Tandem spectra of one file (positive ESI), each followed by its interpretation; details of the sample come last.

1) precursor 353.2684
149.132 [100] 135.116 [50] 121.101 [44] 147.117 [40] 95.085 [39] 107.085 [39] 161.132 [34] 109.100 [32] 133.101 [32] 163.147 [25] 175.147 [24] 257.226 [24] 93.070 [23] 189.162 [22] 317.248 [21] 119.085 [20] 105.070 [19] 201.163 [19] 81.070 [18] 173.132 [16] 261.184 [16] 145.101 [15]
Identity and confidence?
Ion C21H37O4+, likely [M+H]+ of C21H36O4; structure open. It comes off at 374 s.
Assigned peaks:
- 81.070: C6H9+
- 93.070: C7H9+
- 95.085: C7H11+
- 105.070: C8H9+
- 107.085: C8H11+
- 109.100: C8H13+
- 119.085: C9H11+
- 121.101: C9H13+
- 133.101: C10H13+
- 135.116: C10H15+
- 145.101: C11H13+
- 147.117: C11H15+
- 149.132: C11H17+
- 161.132: C12H17+
- 163.147: C12H19+
- 173.132: C13H17+
- 175.147: C13H19+
- 189.162: C14H21+
- 257.226: C19H29+ loss of C2H8O4
- 317.248: C21H33O2+ loss of 2 H2O

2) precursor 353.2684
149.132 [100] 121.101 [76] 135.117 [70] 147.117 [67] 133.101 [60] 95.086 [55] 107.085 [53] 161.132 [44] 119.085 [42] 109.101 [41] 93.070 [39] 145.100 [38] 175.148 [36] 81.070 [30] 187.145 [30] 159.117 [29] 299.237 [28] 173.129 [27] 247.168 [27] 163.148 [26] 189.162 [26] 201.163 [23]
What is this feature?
Ion C21H37O4+, likely [M+H]+ of C21H36O4; structure open. It comes off at 377 s.
Assigned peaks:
- 81.070: C6H9+
- 93.070: C7H9+
- 95.086: C7H11+
- 107.085: C8H11+
- 109.101: C8H13+
- 119.085: C9H11+
- 121.101: C9H13+
- 133.101: C10H13+
- 135.117: C10H15+
- 145.100: C11H13+
- 147.117: C11H15+
- 149.132: C11H17+
- 159.117: C12H15+
- 161.132: C12H17+
- 163.148: C12H19+
- 175.148: C13H19+
- 189.162: C14H21+
- 299.237: C21H31O+ loss of 3 H2O

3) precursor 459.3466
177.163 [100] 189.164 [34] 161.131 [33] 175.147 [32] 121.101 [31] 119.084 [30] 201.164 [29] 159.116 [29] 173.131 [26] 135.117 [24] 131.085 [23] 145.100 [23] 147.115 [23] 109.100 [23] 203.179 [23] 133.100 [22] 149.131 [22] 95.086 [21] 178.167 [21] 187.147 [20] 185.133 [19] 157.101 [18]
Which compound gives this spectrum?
Ion C29H47O4+, likely [M+H]+ of C29H46O4; structure open. Likely class: Prenol lipids. It comes off at 379 s.
Assigned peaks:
- 95.086: C7H11+
- 109.100: C8H13+
- 119.084: C9H11+
- 121.101: C9H13+
- 131.085: C10H11+
- 133.100: C10H13+
- 135.117: C10H15+
- 145.100: C11H13+
- 147.115: C11H15+
- 149.131: C11H17+
- 157.101: C12H13+
- 159.116: C12H15+
- 161.131: C12H17+
- 175.147: C13H19+
- 177.163: C13H21+
- 185.133: C14H17+
- 187.147: C14H19+
- 189.164: C14H21+
- 203.179: C15H23+

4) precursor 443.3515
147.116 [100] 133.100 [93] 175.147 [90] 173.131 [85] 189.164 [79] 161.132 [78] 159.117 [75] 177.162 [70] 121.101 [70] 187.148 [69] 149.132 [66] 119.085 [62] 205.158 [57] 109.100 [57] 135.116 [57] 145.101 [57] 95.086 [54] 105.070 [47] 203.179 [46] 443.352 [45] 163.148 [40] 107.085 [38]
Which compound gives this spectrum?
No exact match. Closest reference: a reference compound, C=C(C)C1CCC2(C(=O)O)CCC3(C)C(CCC4C5(C)CCC(=O)C(C)(C)C5C(O)CC43C)C12 ([M+H]+ 471.3469), shifted by -27.9949 (-CO). Ion C29H47O3+, neutral C29H46O3. Treat the relationship as a lead only. It comes off at 382 s.
Assigned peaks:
- 95.086: C7H11+
- 105.070: C8H9+
- 107.085: C8H11+
- 109.100: C8H13+
- 119.085: C9H11+
- 121.101: C9H13+
- 133.100: C10H13+
- 135.116: C10H15+
- 145.101: C11H13+
- 147.116: C11H15+
- 149.132: C11H17+
- 159.117: C12H15+
- 161.132: C12H17+
- 163.148: C12H19+
- 173.131: C13H17+
- 175.147: C13H19+
- 187.148: C14H19+
- 189.164: C14H21+
- 203.179: C15H23+
- 205.158: C14H21O+
- 443.352: C29H47O3+ (precursor)

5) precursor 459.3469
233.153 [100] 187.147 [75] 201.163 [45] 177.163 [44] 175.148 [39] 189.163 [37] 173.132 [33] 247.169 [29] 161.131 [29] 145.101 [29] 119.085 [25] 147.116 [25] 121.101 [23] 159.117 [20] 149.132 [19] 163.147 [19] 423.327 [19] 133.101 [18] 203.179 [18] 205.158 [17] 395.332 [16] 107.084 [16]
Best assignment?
Ion C29H47O4+, likely [M+H]+ of C29H46O4; structure open. It comes off at 399 s.
Assigned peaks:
- 107.084: C8H11+
- 119.085: C9H11+
- 121.101: C9H13+
- 133.101: C10H13+
- 145.101: C11H13+
- 147.116: C11H15+
- 149.132: C11H17+
- 159.117: C12H15+
- 161.131: C12H17+
- 163.147: C12H19+
- 173.132: C13H17+
- 175.148: C13H19+
- 177.163: C13H21+
- 187.147: C14H19+
- 189.163: C14H21+
- 201.163: C15H21+
- 203.179: C15H23+
- 205.158: C14H21O+
- 233.153: C15H21O2+
- 247.169: C16H23O2+
- 395.332: C28H43O+ loss of CH2O2 + H2O
- 423.327: C29H43O2+ loss of 2 H2O

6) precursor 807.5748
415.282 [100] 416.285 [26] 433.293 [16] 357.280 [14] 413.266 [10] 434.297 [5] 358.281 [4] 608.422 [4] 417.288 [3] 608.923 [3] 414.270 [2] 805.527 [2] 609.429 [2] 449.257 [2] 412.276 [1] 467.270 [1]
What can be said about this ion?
The ion is C48H80NaO8+. It comes off at 404 s.
Assigned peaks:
- 357.280: C24H37O2+

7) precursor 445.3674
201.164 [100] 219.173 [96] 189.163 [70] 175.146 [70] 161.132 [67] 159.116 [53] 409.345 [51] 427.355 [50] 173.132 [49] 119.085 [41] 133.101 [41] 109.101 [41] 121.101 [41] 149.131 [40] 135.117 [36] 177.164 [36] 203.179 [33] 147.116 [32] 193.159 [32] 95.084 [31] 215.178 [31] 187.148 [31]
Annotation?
Level 3: related to the [M+H-H2O]+ ion of 5beta-Cholestane-3alpha,7alpha,26-triol, CC(CO)CCCC(C)C1CCC2C3C(O)CC4CC(O)CCC4(C)C3CCC12C, with +C2H2O (+42.0106 Da). Ion formula C29H49O3+. Treat the relationship as a lead only. It comes off at 405 s.
Assigned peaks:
- 95.084: C7H11+
- 109.101: C8H13+
- 119.085: C9H11+
- 121.101: C9H13+
- 133.101: C10H13+
- 147.116: C11H15+
- 149.131: C11H17+
- 159.116: C12H15+
- 161.132: C12H17+
- 173.132: C13H17+
- 175.146: C13H19+
- 177.164: C13H21+
- 187.148: C14H19+
- 189.163: C14H21+
- 193.159: C13H21O+
- 201.164: C15H21+
- 203.179: C15H23+
- 215.178: C16H23+
- 219.173: C15H23O+
- 409.345: C29H45O+ loss of 2 H2O
- 427.355: C29H47O2+ loss of H2O

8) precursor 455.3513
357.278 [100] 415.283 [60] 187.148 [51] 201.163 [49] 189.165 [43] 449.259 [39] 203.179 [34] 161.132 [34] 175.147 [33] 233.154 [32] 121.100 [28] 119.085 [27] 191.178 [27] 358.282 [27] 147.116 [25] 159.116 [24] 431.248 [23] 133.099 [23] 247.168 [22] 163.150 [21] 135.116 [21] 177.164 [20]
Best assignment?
The ion is C30H47O3+. It comes off at 406 s.
Assigned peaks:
- 119.085: C9H11+
- 121.100: C9H13+
- 135.116: C10H15+
- 147.116: C11H15+
- 159.116: C12H15+
- 161.132: C12H17+
- 175.147: C13H19+
- 177.164: C13H21+
- 187.148: C14H19+
- 191.178: C14H23+
- 201.163: C15H21+
- 203.179: C15H23+
- 233.154: C15H21O2+
- 247.168: C16H23O2+
- 357.278: C24H37O2+ loss of C6H10O

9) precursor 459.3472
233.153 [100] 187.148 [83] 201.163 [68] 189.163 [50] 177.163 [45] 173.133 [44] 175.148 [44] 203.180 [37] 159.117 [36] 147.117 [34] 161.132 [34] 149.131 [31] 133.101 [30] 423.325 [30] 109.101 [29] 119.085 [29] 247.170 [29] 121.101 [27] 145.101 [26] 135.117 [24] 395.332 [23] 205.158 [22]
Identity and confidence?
Ion C29H47O4+, likely [M+H]+ of C29H46O4; structure open. It comes off at 409 s.
Assigned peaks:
- 109.101: C8H13+
- 119.085: C9H11+
- 121.101: C9H13+
- 133.101: C10H13+
- 135.117: C10H15+
- 145.101: C11H13+
- 147.117: C11H15+
- 149.131: C11H17+
- 159.117: C12H15+
- 161.132: C12H17+
- 173.133: C13H17+
- 175.148: C13H19+
- 177.163: C13H21+
- 187.148: C14H19+
- 189.163: C14H21+
- 201.163: C15H21+
- 205.158: C14H21O+
- 233.153: C15H21O2+
- 247.170: C16H23O2+
- 395.332: C28H43O+ loss of CH2O2 + H2O
- 423.325: C29H43O2+ loss of 2 H2O

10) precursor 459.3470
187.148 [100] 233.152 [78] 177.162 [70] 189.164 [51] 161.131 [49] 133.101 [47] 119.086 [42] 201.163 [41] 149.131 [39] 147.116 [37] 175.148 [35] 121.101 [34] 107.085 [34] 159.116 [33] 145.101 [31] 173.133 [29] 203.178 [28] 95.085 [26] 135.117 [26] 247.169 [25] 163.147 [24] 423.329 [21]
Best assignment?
Ion C29H47O4+, likely [M+H]+ of C29H46O4; structure open. Likely class: Prenol lipids. It comes off at 410 s.
Assigned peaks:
- 95.085: C7H11+
- 107.085: C8H11+
- 119.086: C9H11+
- 121.101: C9H13+
- 133.101: C10H13+
- 135.117: C10H15+
- 145.101: C11H13+
- 147.116: C11H15+
- 149.131: C11H17+
- 159.116: C12H15+
- 161.131: C12H17+
- 163.147: C12H19+
- 173.133: C13H17+
- 175.148: C13H19+
- 187.148: C14H19+
- 189.164: C14H21+
- 201.163: C15H21+
- 203.178: C15H23+
- 233.152: C15H21O2+
- 247.169: C16H23O2+

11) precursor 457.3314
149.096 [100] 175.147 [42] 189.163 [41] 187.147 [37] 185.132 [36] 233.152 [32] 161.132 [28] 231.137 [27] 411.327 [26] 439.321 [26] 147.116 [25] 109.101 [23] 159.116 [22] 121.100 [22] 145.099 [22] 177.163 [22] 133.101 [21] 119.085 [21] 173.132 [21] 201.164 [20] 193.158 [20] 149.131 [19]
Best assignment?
Level 3: related to the [M+H]+ ion of Betulonic acid, C=C(C)C1CCC2(C(=O)O)CCC3(C)C(CCC4C5(C)CCC(=O)C(C)(C)C5CCC43C)C12, with +O -CH2 (+1.9793 Da). Ion C29H45O4+, neutral C29H44O4. The scaffold is a hypothesis. It comes off at 417 s.
Assigned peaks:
- 109.101: C8H13+
- 119.085: C9H11+
- 121.100: C9H13+
- 133.101: C10H13+
- 147.116: C11H15+
- 149.096: C10H13O+
- 149.131: C11H17+
- 159.116: C12H15+
- 161.132: C12H17+
- 173.132: C13H17+
- 175.147: C13H19+
- 177.163: C13H21+
- 185.132: C14H17+
- 187.147: C14H19+
- 189.163: C14H21+
- 193.158: C13H21O+
- 201.164: C15H21+
- 233.152: C15H21O2+
- 439.321: C29H43O3+ loss of H2O

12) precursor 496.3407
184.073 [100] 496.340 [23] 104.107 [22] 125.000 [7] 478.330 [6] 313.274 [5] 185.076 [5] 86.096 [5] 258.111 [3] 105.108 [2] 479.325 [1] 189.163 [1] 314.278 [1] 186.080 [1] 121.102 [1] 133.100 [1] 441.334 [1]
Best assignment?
[M+H]+ of LPC 16:0, C24H50NO7P (rule-based lipid annotation). It comes off at 423 s.
Assigned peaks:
- 86.096: C5H12N+
- 104.107: C5H14NO+
- 125.000: C2H6O4P+
- 184.073: C5H15NO4P+
- 313.274: C19H37O3+
- 478.330: C24H49NO6P+ loss of H2O
- 496.340: C24H51NO7P+ (precursor)

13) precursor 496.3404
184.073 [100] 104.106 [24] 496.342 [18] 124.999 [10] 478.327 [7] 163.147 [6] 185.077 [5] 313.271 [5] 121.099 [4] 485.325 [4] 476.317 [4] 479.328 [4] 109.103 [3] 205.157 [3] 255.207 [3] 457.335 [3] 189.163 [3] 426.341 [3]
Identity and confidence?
Lipid: LPC 16:0 (C24H50NO7P, [M+H]+). Branching and the place of the chain on the backbone are not determined. It comes off at 429 s.
Assigned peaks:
- 104.106: C5H14NO+
- 124.999: C2H6O4P+
- 163.147: C12H19+
- 184.073: C5H15NO4P+
- 313.271: C19H37O3+
- 478.327: C24H49NO6P+ loss of H2O
- 496.342: C24H51NO7P+ (precursor)

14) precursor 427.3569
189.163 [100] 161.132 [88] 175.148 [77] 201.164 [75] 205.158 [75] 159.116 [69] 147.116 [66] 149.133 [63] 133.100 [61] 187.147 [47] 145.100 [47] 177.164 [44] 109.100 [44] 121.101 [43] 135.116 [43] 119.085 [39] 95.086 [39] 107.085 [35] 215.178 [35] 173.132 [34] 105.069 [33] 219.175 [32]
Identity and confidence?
The ion is C29H47O2+. It comes off at 432 s.
Assigned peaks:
- 95.086: C7H11+
- 105.069: C8H9+
- 107.085: C8H11+
- 109.100: C8H13+
- 119.085: C9H11+
- 121.101: C9H13+
- 133.100: C10H13+
- 135.116: C10H15+
- 145.100: C11H13+
- 147.116: C11H15+
- 149.133: C11H17+
- 159.116: C12H15+
- 161.132: C12H17+
- 173.132: C13H17+
- 175.148: C13H19+
- 177.164: C13H21+
- 187.147: C14H19+
- 189.163: C14H21+
- 201.164: C15H21+
- 205.158: C14H21O+
- 215.178: C16H23+

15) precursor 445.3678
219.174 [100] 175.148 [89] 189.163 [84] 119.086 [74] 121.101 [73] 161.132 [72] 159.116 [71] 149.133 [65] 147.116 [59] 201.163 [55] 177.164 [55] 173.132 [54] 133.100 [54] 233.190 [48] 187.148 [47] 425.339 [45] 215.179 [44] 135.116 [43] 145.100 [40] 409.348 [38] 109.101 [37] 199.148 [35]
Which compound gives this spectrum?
Ion C29H49O3+, likely [M+H]+ of C29H48O3; structure open. It comes off at 438 s.
Assigned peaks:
- 109.101: C8H13+
- 119.086: C9H11+
- 121.101: C9H13+
- 133.100: C10H13+
- 135.116: C10H15+
- 145.100: C11H13+
- 147.116: C11H15+
- 149.133: C11H17+
- 159.116: C12H15+
- 161.132: C12H17+
- 173.132: C13H17+
- 175.148: C13H19+
- 177.164: C13H21+
- 187.148: C14H19+
- 189.163: C14H21+
- 199.148: C15H19+
- 201.163: C15H21+
- 215.179: C16H23+
- 219.174: C15H23O+
- 233.190: C16H25O+

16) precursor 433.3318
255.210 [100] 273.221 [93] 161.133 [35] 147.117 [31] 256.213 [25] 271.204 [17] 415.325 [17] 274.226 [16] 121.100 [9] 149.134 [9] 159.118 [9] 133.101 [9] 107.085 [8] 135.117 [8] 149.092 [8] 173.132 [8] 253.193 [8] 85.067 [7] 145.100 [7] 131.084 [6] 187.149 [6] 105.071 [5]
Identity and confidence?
Ion C27H45O4+, likely [M+H]+ of C27H44O4; structure open. It comes off at 442 s.
Assigned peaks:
- 107.085: C8H11+
- 121.100: C9H13+
- 133.101: C10H13+
- 145.100: C11H13+
- 147.117: C11H15+
- 173.132: C13H17+
- 255.210: C19H27+
- 271.204: C19H27O+
- 273.221: C19H29O+

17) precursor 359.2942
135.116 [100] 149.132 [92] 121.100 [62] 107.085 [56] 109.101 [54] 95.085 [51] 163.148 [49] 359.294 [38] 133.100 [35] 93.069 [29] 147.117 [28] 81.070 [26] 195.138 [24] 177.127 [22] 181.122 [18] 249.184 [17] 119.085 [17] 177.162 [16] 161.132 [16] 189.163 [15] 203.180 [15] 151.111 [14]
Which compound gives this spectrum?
The ion is C24H39O2+. Likely class: Steroids and steroid derivatives. It comes off at 449 s.
Assigned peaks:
- 81.070: C6H9+
- 93.069: C7H9+
- 95.085: C7H11+
- 107.085: C8H11+
- 109.101: C8H13+
- 119.085: C9H11+
- 121.100: C9H13+
- 133.100: C10H13+
- 135.116: C10H15+
- 147.117: C11H15+
- 149.132: C11H17+
- 151.111: C10H15O+
- 161.132: C12H17+
- 163.148: C12H19+
- 177.127: C12H17O+
- 177.162: C13H21+
- 181.122: C11H17O2+
- 189.163: C14H21+
- 195.138: C12H19O2+
- 203.180: C15H23+
- 249.184: C16H25O2+
- 359.294: C24H39O2+ (precursor)

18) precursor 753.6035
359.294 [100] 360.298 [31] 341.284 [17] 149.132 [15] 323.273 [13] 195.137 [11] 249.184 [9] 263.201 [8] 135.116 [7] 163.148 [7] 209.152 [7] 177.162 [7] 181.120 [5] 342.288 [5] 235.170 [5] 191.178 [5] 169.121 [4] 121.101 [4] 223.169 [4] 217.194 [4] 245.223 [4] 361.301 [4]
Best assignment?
The ion is C48H81O6+. Likely class: Steroids and steroid derivatives. It comes off at 451 s.
Assigned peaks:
- 121.101: C9H13+
- 135.116: C10H15+
- 149.132: C11H17+
- 163.148: C12H19+
- 169.121: C10H17O2+
- 191.178: C14H23+
- 195.137: C12H19O2+
- 209.152: C13H21O2+
- 217.194: C16H25+
- 223.169: C14H23O2+
- 249.184: C16H25O2+
- 263.201: C17H27O2+
- 323.273: C24H35+
- 341.284: C24H37O+
- 359.294: C24H39O2+

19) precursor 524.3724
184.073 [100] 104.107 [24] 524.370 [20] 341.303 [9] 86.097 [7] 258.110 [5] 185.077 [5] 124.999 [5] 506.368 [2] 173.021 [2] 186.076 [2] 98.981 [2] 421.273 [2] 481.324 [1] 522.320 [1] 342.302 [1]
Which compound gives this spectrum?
[M+H]+ of LPC 18:0, C26H54NO7P (rule-based lipid annotation). It comes off at 461 s.
Assigned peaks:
- 86.097: C5H12N+
- 104.107: C5H14NO+
- 124.999: C2H6O4P+
- 184.073: C5H15NO4P+
- 258.110: C8H21NO6P+
- 341.303: C21H41O3+
- 524.370: C26H55NO7P+ (precursor)

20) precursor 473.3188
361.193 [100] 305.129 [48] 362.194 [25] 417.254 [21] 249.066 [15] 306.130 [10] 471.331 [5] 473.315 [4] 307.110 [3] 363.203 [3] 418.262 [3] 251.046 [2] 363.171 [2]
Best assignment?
Ion C29H46O3P+, likely [M+H]+ of C29H45O3P; structure open. Likely class: Benzene and substituted derivatives. It comes off at 579 s.
Candidates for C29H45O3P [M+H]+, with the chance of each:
- 0.25 CC(C)(C)c1ccc(OP(C)(=O)Oc2ccc(C(C)(C)C)cc2C(C)(C)C)c(C(C)(C)C)c1
- 0.14 bis(2,4-ditert-butylphenyl) methyl phosphite, COP(Oc1ccc(C(C)(C)C)cc1C(C)(C)C)Oc1ccc(C(C)(C)C)cc1C(C)(C)C
- 0.11 Cc1cc(C(C)(C)C)c(OP(O)Oc2ccc(C(C)(C)C)cc2C(C)(C)C)c(C(C)(C)C)c1
- 0.50 other
Assigned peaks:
- 249.066: C13H14O3P+
- 305.129: C17H22O3P+
- 361.193: C21H30O3P+
- 417.254: C25H38O3P+ loss of C4H8
- 473.315: C29H46O3P+ (precursor)

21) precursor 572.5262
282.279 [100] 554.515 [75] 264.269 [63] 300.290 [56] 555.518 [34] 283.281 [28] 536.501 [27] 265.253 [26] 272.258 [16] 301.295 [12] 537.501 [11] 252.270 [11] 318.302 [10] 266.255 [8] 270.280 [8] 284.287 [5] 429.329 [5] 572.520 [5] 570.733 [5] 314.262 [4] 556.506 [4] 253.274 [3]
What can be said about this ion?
Ion C34H70NO5+, likely [M+H]+ of C34H69NO5; structure open. It comes off at 630 s.
Assigned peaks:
- 264.269: C18H34N+
- 265.253: C18H33O+
- 270.280: C17H36NO+
- 272.258: C16H34NO2+
- 282.279: C18H36NO+
- 300.290: C18H38NO2+
- 536.501: C34H66NO3+ loss of 2 H2O
- 554.515: C34H68NO4+ loss of H2O
- 572.520: C34H70NO5+ (precursor)

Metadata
Species: Rattus norvegicus
Acquired on: impact
Preparation in this study: Cecal contents weighed and extracted with added solvent in deep-well plate; C18 reversed-phase UHPLC, Bruker maXis Impact, positive mode LC-MS/MS.
Method: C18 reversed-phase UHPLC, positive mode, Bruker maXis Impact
Material: cecal content
